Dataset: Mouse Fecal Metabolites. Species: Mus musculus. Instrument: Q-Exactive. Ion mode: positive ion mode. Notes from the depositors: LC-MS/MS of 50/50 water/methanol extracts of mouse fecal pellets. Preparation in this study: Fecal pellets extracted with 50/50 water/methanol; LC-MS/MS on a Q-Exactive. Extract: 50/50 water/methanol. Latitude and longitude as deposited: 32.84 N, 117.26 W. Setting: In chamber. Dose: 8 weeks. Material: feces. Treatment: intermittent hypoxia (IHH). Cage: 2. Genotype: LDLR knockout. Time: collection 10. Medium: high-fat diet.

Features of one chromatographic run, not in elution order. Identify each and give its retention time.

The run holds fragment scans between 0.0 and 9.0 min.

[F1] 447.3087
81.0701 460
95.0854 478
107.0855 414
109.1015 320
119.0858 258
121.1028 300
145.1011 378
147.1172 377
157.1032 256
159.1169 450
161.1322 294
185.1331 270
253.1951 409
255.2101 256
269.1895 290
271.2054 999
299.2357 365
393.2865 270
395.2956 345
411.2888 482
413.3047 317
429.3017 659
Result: Composition C27H43O5+; not identified further. Elutes at 226 s.
Fragment ions: 81.0701 C6H9+ | 95.0854 C7H11+ | 107.0855 C8H11+ | 109.1015 C8H13+ | 119.0858 C9H11+ | 145.1011 C11H13+ | 147.1172 C11H15+ | 159.1169 C12H15+ | 161.1322 C12H17+ | 185.1331 C14H17+ | 253.1951 C19H25+ | 255.2101 C19H27+ | 269.1895 C19H25O+ | 271.2054 C19H27O+ | 299.2357 C21H31O+ | 411.2888 C27H39O3+ loss of 2 H2O | 429.3017 C27H41O4+ loss of H2O

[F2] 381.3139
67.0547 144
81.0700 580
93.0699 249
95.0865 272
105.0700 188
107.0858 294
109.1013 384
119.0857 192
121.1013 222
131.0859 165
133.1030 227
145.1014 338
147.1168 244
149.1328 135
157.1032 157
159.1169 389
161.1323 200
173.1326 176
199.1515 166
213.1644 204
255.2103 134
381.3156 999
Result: Composition C27H41O+; not identified further. Class: Steroids and steroid derivatives. May be an in-source fragment. Elutes at 236 s.
Fragment ions: 67.0547 C5H7+ | 81.0700 C6H9+ | 93.0699 C7H9+ | 95.0865 C7H11+ | 105.0700 C8H9+ | 107.0858 C8H11+ | 109.1013 C8H13+ | 119.0857 C9H11+ | 121.1013 C9H13+ | 131.0859 C10H11+ | 145.1014 C11H13+ | 147.1168 C11H15+ | 149.1328 C11H17+ | 159.1169 C12H15+ | 161.1323 C12H17+ | 173.1326 C13H17+ | 213.1644 C16H21+ | 255.2103 C19H27+ | 381.3156 precursor

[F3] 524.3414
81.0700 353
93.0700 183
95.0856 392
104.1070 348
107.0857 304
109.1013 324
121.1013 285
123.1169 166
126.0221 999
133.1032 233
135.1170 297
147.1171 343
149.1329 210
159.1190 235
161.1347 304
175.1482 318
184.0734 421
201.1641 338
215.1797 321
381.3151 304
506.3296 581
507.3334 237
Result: Level 3: related to the [M+H-H2O]+ ion of (((7b)-7-hydroxy-24-oxocholan-24-yl)amino)ethanesulfonic acid, CC(CCC(=O)NCCS(=O)(=O)O)C1CCC2C3C(O)CC4CCCCC4(C)C3CCC12C, with +C3H6O (+58.0419 Da). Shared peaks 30, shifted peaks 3. Ion formula C29H50NO5S+. The scaffold is a hypothesis. Elutes at 290 s.
Fragment ions: 81.0700 C6H9+ | 93.0700 C7H9+ | 95.0856 C7H11+ | 107.0857 C8H11+ | 109.1013 C8H13+ | 121.1013 C9H13+ | 123.1169 C9H15+ | 126.0221 C2H8NO3S+ | 135.1170 C10H15+ | 147.1171 C11H15+ | 149.1329 C11H17+ | 175.1482 C13H19+ | 201.1641 C15H21+ | 215.1797 C16H23+ | 381.3151 C27H41O+

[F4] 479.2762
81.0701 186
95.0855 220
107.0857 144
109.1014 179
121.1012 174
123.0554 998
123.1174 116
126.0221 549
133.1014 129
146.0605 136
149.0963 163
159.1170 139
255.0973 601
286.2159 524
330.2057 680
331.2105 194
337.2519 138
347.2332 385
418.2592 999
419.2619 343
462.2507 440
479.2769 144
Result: Composition C25H39N2O7+; not identified further. Elutes at 247 s.
Fragment ions: 81.0701 C6H9+ | 95.0855 C7H11+ | 107.0857 C8H11+ | 109.1014 C8H13+ | 121.1012 C9H13+ | 123.0554 C6H7N2O+ | 123.1174 C9H15+ | 133.1014 C10H13+ | 146.0605 C9H8NO+ | 149.0963 C10H13O+ | 159.1170 C12H15+ | 255.0973 C11H15N2O5+ | 286.2159 C19H28NO+ | 330.2057 C20H28NO3+ | 337.2519 C24H33O+ | 347.2332 C20H31N2O3+ | 418.2592 C24H36NO5+ loss of CH3NO2 | 462.2507 C25H36NO7+ loss of NH3 | 479.2769 precursor

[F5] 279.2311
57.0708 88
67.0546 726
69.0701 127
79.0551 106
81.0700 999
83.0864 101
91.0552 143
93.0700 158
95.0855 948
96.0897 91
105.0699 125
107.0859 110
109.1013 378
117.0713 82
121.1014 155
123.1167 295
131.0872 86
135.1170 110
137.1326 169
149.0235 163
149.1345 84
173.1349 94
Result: [M+H-H2O]+ of FA 18:2;O, C18H32O3; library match, given at the level the spectrum supports. The places of the oxygens and of any double bond are not determined. Compound class: fatty acid. Elutes at 257 s.
Fragment ions: 57.0708 C4H9+ | 67.0546 C5H7+ | 69.0701 C5H9+ | 79.0551 C6H7+ | 81.0700 C6H9+ | 83.0864 C6H11+ | 91.0552 C7H7+ | 93.0700 C7H9+ | 95.0855 C7H11+ | 105.0699 C8H9+ | 107.0859 C8H11+ | 109.1013 C8H13+ | 121.1014 C9H13+ | 123.1167 C9H15+ | 135.1170 C10H15+ | 137.1326 C10H17+

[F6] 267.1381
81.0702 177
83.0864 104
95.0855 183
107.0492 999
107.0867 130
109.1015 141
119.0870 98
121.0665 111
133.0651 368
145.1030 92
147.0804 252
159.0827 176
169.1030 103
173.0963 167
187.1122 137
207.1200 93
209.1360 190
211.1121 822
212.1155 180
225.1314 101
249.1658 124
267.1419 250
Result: Composition C18H19O2+; not identified further. This ion alone may not settle the call. Elutes at 196 s.
Fragment ions: 81.0702 C6H9+ | 83.0864 C6H11+ | 95.0855 C7H11+ | 107.0492 C7H7O+ | 107.0867 C8H11+ | 109.1015 C8H13+ | 133.0651 C9H9O+ | 147.0804 C10H11O+ | 173.0963 C12H13O+ loss of C6H6O | 187.1122 C13H15O+ loss of C5H4O | 211.1121 C15H15O+ loss of C3H4O
